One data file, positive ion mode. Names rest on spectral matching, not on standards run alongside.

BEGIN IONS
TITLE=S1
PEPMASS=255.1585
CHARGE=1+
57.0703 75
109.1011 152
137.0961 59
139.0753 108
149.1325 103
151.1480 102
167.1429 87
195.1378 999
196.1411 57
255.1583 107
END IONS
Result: C14H23O4+; most likely C14H22O4 as [M+H]+. No structure assigned. It comes off at 4.8 min.

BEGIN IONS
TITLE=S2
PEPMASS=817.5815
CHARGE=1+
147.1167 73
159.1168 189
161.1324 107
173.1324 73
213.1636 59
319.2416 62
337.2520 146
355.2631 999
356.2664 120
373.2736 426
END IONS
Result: Ion formula C48H81O10+; adduct and structure open. Class: Steroids and steroid derivatives. It comes off at 4.5 min.
Candidates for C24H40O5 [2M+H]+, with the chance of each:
30% Muricholic acid, CC(CCC(=O)O)C1CCC2C3C(O)C(O)C4CC(O)CCC4(C)C3CCC12C
70% none of these

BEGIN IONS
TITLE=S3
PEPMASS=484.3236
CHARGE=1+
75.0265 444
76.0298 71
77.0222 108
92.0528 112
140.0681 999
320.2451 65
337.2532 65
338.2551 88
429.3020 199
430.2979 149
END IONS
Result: No annotation. It comes off at 5.1 min.

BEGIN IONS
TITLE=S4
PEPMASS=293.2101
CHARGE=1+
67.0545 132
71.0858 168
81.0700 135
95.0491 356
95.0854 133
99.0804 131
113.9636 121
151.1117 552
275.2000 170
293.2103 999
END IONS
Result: Ion formula C18H29O3+; adduct and structure open. It comes off at 4.7 min.

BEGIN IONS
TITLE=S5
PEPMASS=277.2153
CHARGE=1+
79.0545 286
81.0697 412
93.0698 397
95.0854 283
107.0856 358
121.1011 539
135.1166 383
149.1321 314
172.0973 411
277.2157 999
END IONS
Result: Fragment formulas: 149.1321 C11H17+, 135.1166 C10H15+, 121.1011 C9H13+, 107.0856 C8H11+, 93.0698 C7H9+, 81.0697 C6H9+. Ion formula C18H29O2+; adduct and structure open. It comes off at 5.0 min.

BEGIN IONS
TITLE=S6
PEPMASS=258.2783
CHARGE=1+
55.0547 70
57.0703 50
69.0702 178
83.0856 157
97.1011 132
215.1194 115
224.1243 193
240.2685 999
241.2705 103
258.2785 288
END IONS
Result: C16H36NO+; most likely C16H35NO as [M+H]+. No structure assigned. It comes off at 4.7 min.
Candidates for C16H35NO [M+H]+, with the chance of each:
22% 1-aminohexadecan-2-ol, CCCCCCCCCCCCCCC(O)CN
3% CCCCCCCCCCCCC(O)CCCN (in silico)
75% none of these

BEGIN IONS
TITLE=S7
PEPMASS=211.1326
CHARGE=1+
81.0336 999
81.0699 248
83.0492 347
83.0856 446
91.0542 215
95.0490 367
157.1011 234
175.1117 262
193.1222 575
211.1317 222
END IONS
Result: Fragments: 193.1222 C12H17O2+, 95.0490 C6H7O+, 83.0856 C6H11+, 81.0336 C5H5O+. Ion formula C12H19O3+; adduct and structure open. It comes off at 4.7 min.

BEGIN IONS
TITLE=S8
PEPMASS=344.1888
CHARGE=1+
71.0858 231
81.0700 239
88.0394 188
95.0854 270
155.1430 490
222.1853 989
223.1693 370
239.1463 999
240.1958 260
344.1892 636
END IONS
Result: C17H30NO4S+; most likely C17H29NO4S as [M+H]+. No structure assigned. Class: Carboxylic acids and derivatives. It comes off at 4.8 min.

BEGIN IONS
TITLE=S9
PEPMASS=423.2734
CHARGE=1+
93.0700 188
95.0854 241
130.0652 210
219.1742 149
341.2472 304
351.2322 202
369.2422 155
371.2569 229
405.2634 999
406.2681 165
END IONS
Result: Ion formula C24H39O6+; adduct and structure open. It comes off at 4.9 min.

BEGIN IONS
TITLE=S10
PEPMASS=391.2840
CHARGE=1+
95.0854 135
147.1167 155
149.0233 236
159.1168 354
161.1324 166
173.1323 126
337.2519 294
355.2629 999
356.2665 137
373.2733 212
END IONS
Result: Peaks explained: 355.2629 C24H35O2+, 337.2519 C24H33O+, 159.1168 C12H15+. Ion formula C24H39O4+; adduct and structure open. Class: Steroids and steroid derivatives. It comes off at 4.9 min.

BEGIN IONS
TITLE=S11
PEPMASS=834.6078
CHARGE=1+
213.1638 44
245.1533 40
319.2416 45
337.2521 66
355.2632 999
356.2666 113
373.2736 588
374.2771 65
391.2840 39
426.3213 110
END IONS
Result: Ion formula C48H84NO10+; adduct and structure open. It comes off at 5.0 min.

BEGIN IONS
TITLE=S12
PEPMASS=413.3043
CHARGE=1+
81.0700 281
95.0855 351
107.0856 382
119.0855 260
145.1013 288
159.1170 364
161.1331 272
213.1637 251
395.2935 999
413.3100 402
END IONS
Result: Assigned ions: 395.2935 C27H39O2+, 159.1170 C12H15+, 107.0856 C8H11+. Ion formula C27H41O3+; adduct and structure open. Class: Steroids and steroid derivatives. It comes off at 4.8 min.

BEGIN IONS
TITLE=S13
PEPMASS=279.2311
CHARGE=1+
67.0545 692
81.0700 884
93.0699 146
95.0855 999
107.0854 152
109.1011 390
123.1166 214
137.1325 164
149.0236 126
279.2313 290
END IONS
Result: Assigned ions: 137.1325 C10H17+, 123.1166 C9H15+, 109.1011 C8H13+, 95.0855 C7H11+, 81.0700 C6H9+, 67.0545 C5H7+. Ion formula C18H31O2+; adduct and structure open. Class: Fatty Acyls. It comes off at 4.9 min.

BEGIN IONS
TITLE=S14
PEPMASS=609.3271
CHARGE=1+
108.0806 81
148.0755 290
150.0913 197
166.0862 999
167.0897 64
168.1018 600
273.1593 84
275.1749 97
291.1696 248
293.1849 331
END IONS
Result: Ion formula C33H45N4O7+; adduct and structure open. It comes off at 4.5 min.

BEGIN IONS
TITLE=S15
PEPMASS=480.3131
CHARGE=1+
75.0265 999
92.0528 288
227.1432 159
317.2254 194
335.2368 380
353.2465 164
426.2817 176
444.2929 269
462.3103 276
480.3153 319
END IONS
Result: Main product ions: 335.2368 C24H31O+, 75.0265 C3H7S+. C27H46NO4S+; most likely C27H45NO4S as [M+H]+. No structure assigned. It comes off at 4.8 min.
Candidates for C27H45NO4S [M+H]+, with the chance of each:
21% CSCCNC(=O)CCC(C)C1CCC2C3C(O)CC4CC(O)CCC4(C)C3CC(=O)C12C (in silico)
79% none of these

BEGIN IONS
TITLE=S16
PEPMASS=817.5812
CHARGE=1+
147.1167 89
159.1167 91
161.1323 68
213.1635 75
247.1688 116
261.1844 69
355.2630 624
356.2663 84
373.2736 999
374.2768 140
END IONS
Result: Ion formula C48H81O10+; adduct and structure open. Class: Steroids and steroid derivatives. It comes off at 4.9 min.
Candidates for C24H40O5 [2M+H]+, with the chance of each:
30% cholic acid, CC(CCC(=O)O)C1CCC2C3C(O)CC4CC(O)CCC4(C)C3CC(O)C12C
70% none of these

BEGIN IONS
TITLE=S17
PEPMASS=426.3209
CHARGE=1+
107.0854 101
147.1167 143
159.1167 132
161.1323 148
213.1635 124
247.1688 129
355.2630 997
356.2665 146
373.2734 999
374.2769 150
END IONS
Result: Level 3: C24H40O5 | [M+NH4]+ | cholic acid or isomer | CC(CCC(=O)O)C1CCC2C3C(O)CC4CC(O)CCC4(C)C3CC(O)C12C. It comes off at 4.9 min.

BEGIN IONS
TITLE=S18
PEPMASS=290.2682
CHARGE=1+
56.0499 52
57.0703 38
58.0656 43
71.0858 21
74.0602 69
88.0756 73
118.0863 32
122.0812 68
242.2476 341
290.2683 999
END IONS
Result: C16H36NO3+; most likely C16H35NO3 as [M+H]+. No structure assigned. It comes off at 5.1 min.
Candidates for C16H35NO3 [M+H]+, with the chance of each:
49% N,N-bis(2-hydroxyethyl)dodecan-1-amine oxide, CCCCCCCCCCCC[N+]([O-])(CCO)CCO
51% none of these

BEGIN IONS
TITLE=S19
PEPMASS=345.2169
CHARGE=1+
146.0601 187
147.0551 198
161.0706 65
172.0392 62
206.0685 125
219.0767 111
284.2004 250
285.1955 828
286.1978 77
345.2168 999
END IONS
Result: C20H29N2O3+; most likely C20H28N2O3 as [M+H]+. No structure assigned. It comes off at 5.1 min.

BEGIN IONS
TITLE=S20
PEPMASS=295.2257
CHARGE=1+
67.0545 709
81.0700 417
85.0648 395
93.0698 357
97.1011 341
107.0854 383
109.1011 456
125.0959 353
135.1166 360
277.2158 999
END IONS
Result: Peaks explained: 277.2158 C18H29O2+, 67.0545 C5H7+. Ion formula C18H31O3+; adduct and structure open. It comes off at 4.9 min.

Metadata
Sample origin: Mus musculus
Instrument: Q Exactive
Preparation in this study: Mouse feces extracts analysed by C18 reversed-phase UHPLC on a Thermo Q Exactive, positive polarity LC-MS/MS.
Medium: high-fat diet
Material: feces
Project: SEED - Fpr1
